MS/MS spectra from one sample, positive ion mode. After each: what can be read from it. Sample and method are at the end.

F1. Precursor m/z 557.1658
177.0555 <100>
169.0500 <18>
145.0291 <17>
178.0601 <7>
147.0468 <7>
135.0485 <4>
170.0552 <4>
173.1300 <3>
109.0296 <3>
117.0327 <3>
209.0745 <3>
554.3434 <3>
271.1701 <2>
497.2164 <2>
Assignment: Main product ions: 177.0555 C10H9O3+, 169.0500 C8H9O4+, 145.0291 C9H5O2+. Ion formula C28H29O12+; adduct and structure open. Estimated probability 0.91. Retention time: 283 s.

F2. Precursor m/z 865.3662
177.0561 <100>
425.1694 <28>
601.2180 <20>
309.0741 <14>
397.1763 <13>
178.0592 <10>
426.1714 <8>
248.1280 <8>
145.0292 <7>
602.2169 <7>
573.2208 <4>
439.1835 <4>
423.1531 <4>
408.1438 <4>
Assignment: Fragment formulas: 573.2208 C27H33N4O10+, 309.0741 C13H13N2O7+, 177.0561 C10H9O3+, 145.0292 C9H5O2+. Likely formula C47H52N4O12 ([M+H]+, ion C47H53N4O12+). Estimated probability 0.92. Retention time: 236 s.

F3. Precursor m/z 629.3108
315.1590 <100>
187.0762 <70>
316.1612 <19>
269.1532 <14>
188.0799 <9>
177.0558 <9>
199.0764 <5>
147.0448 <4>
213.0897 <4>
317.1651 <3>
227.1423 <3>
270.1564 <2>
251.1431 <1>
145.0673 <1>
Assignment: Ion formula C38H45O8+; adduct and structure open. Class: Prenol lipids. Estimated probability 0.94. Retention time: 280 s.

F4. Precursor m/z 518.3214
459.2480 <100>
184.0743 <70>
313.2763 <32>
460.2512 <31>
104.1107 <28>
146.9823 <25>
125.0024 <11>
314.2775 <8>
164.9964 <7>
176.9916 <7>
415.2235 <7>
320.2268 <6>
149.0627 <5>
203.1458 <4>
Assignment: Fragment formulas: 459.2480 C21H41NaO7P+, 313.2763 C19H37O3+, 146.9823 C2H5NaO4P+. [M+Na]+ of LPC 16:0, C24H50NO7P. Estimated probability 0.91. Retention time: 363 s.

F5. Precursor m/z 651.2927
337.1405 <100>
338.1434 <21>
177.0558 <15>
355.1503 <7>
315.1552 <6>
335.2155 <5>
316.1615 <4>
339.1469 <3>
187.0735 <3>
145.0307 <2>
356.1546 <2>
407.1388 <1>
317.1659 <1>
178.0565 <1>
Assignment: Ion formula C38H44NaO8+; adduct and structure open. Another ion of the same compound would help confirm this. Estimated probability 0.92. Retention time: 280 s.

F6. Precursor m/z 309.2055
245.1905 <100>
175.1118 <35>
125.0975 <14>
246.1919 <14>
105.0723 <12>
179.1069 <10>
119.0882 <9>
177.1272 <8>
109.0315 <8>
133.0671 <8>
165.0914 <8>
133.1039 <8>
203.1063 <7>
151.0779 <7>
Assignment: Main product ions: 245.1905 C17H25O+, 175.1118 C12H15O+, 125.0975 C8H13O+. Ion formula C18H29O4+; adduct and structure open. Estimated probability 1.00. Retention time: 346 s.

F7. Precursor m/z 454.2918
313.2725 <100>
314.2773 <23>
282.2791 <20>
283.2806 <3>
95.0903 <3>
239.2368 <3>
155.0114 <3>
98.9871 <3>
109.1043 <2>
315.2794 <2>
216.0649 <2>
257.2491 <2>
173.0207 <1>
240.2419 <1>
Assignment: lysophosphatidylethanolamine; LPE 16:0; C21H44NO7P; [M+H]+. Retention time: 358 s.

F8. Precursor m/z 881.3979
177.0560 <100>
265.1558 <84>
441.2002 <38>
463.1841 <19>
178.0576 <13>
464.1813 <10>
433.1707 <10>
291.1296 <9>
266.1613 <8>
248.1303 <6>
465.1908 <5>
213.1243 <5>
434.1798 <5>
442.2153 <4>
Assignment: Main product ions: 265.1558 C14H21N2O3+, 177.0560 C10H9O3+. Ion formula C48H57N4O12+; adduct and structure open. Estimated probability 0.97. Retention time: 225 s.
Structure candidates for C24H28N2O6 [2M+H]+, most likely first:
  Diferuloyl putrescine, COc1cc(C=CC(=O)NCCCCNC(=O)C=Cc2ccc(O)c(OC)c2)ccc1O (0.30)
  something else (0.70)

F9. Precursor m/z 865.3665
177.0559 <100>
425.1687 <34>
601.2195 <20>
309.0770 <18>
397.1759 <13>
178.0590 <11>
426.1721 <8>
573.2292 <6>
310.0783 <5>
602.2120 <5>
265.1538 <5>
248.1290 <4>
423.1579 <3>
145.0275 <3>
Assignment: Fragments: 248.1290 C14H18NO3+, 177.0559 C10H9O3+. Likely formula C47H52N4O12 ([M+H]+, ion C47H53N4O12+). Estimated probability 0.92. Retention time: 240 s.

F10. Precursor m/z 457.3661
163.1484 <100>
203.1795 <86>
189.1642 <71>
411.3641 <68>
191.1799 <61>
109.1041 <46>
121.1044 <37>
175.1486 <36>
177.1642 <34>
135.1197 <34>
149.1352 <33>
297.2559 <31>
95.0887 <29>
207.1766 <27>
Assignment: Main product ions: 411.3641 C29H47O+, 203.1795 C15H23+, 191.1799 C14H23+, 189.1642 C14H21+, 175.1486 C13H19+, 163.1484 C12H19+. Likely formula C30H48O3 ([M+H]+, ion C30H49O3+). Class: Prenol lipids. Estimated probability 0.93. Retention time: 434 s.
Structure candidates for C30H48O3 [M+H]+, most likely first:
  Oleanolic acid, CC1(C)CCC2(C(=O)O)CCC3(C)C(=CCC4C5(C)CCC(O)C(C)(C)C5CCC43C)C2C1 (0.30)
  Ursolic acid, CC1CCC2(C(=O)O)CCC3(C)C(=CCC4C5(C)CCC(O)C(C)(C)C5CCC43C)C2C1C (0.15)
  CC(C)=C1CCC2(C(=O)O)CCC3(C)C(CCC4C5(C)CCC(O)C(C)(C)C5CCC43C)C12 (0.08)
  28-oxoallobetulin, CC1(C)CCC23CCC4(C)C(CCC5C6(C)CCC(O)C(C)(C)C6CCC54C)C2C1OC3=O (0.04)
  Maprounic acid, CC1(C)CCC2(C(=O)O)CC=C3C(C)(CCC4C3(C)CCC3C(C)(C)C(O)CCC43C)C2C1 (0.03)
  something else (0.40)

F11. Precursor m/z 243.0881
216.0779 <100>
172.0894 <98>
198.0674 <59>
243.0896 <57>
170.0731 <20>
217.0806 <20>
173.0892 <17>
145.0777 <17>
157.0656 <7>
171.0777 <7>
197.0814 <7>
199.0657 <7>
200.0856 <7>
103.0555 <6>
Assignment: The precursor loses CHN (hydrogen cyanide) to 216.0779. lumichrome, C12H10N4O2, [M+H]+, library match (level 2). SMILES Cc1cc2nc3nc(O)nc(O)c3nc2cc1C. Retention time: 201 s.

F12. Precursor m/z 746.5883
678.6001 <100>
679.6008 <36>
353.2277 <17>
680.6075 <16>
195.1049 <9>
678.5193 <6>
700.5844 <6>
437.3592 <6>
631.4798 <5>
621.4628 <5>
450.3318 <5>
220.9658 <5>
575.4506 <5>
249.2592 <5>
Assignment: Unknown. Retention time: 682 s.

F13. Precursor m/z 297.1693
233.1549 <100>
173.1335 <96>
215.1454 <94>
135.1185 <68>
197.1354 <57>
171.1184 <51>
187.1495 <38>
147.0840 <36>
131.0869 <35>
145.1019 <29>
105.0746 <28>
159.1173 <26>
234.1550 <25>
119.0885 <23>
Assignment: Fragment formulas: 233.1549 C15H21O2+, 215.1454 C15H19O+, 173.1335 C13H17+. Likely formula C16H24O5 ([M+H]+, ion C16H25O5+). Estimated probability 0.92. Retention time: 201 s.

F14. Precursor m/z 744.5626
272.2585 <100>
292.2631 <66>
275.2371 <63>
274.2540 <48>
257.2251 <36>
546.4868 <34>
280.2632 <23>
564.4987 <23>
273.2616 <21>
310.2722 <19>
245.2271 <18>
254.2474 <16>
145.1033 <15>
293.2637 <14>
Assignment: Main product ions: 292.2631 C19H34NO+, 275.2371 C19H31O+, 274.2540 C19H32N+, 272.2585 C16H34NO2+. [M+H]+ of HexCer 35:2;O4, C41H77NO10. Estimated probability 0.91. Retention time: 473 s.

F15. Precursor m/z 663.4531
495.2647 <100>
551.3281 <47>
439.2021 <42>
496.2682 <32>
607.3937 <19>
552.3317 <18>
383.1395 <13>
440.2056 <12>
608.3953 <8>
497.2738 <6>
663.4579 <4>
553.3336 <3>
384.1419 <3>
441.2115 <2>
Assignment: Main product ions: 607.3937 C38H56O4P+, 551.3281 C34H48O4P+. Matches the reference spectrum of Tris(2,4-di-tert-butylphenyl)phosphate. Formula C42H63O4P, ion [M+H]+, structure CC(C)(C)c1ccc(OP(=O)(Oc2ccc(C(C)(C)C)cc2C(C)(C)C)Oc2ccc(C(C)(C)C)cc2C(C)(C)C)c(C(C)(C)C)c1. Retention time: 616 s.

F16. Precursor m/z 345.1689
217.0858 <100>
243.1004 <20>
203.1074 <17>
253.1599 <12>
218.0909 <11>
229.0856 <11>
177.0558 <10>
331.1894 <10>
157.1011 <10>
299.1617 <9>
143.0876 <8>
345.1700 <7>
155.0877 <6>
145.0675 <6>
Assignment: Main product ions: 217.0858 C13H13O3+, 203.1074 C13H15O2+. Likely formula C20H24O5 ([M+H]+, ion C20H25O5+). Class: Prenol lipids. Estimated probability 0.95. Retention time: 274 s.
Structure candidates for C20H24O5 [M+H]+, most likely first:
  CC(C(=O)O)c1ccc2c(c1)C(=O)CC1C(C)(C(=O)O)CCCC21C (in silico) (0.19)
  CC1(C(=O)O)CCCC2(C)C3=C(CCC12)C(=O)C1=C(CC3)C(=O)OC1 (0.05)
  something else (0.76)

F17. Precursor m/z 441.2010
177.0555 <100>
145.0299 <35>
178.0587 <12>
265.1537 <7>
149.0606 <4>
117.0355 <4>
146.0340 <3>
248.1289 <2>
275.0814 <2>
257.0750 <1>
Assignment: Diagnostic: 177.0555 feruloyl acylium. Level 3: C24H28N2O6 | [M+H]+ | Diferuloyl putrescine or isomer | O=C(C=Cc1ccc(O)c(OC)c1)NCCCCNC(=O)C=Cc1ccc(O)c(OC)c1. Compound class: Benzenoids > Phenols. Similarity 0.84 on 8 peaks. Retention time: 217 s.

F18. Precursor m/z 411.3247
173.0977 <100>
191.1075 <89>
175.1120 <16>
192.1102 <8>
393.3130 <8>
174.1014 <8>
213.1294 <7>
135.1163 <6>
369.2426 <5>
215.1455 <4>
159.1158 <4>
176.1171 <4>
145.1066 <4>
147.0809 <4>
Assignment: Fragments: 215.1455 C15H19O+, 213.1294 C15H17O+, 191.1075 C12H15O2+, 175.1120 C12H15O+, 173.0977 C12H13O+. Ion formula C28H43O2+; adduct and structure open. Estimated probability 1.00. Retention time: 467 s.

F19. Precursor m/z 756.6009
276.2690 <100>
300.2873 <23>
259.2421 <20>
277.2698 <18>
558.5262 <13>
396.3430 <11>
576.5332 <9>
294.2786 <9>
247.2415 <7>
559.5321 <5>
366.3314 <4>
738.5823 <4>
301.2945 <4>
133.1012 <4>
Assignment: Peaks explained: 558.5262 C37H68NO2+, 276.2690 C19H34N+, 259.2421 C19H31+. Likely formula C43H81NO9 ([M+H]+, ion C43H82NO9+). Estimated probability 0.99. Retention time: 557 s.

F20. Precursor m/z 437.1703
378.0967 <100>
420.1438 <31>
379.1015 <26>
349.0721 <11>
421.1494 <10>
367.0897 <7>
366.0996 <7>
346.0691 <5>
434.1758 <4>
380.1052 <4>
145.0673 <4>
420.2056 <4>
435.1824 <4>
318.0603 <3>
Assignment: Fragments: 420.1438 C19H27KNO7+, 378.0967 C16H21KNO7+, 367.0897 C14H20KN2O7+, 349.0721 C15H18KO7+. Formula C19H30N2O7 ([M+K]+), rings plus double bonds: 6. No structure assigned. Retention time: 212 s.

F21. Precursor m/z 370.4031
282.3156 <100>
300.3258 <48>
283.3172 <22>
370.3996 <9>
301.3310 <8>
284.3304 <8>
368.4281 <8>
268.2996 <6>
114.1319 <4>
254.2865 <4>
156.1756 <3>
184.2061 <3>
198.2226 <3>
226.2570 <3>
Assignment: Fragment formulas: 300.3258 C19H42NO+, 282.3156 C19H40N+, 268.2996 C18H38N+. Ion formula C24H52NO+; adduct and structure open. Class: Organonitrogen compounds. Estimated probability 0.99. Retention time: 686 s.

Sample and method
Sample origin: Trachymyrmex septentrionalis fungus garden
Instrument: maXis
Study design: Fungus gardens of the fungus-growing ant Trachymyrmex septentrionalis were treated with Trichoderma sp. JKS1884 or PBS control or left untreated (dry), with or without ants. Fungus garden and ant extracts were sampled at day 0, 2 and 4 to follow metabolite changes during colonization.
This injection: extract: dichloromethane:methanol 2:1; treatment: untreated (dry); material: fungus garden; time: day 0
Study: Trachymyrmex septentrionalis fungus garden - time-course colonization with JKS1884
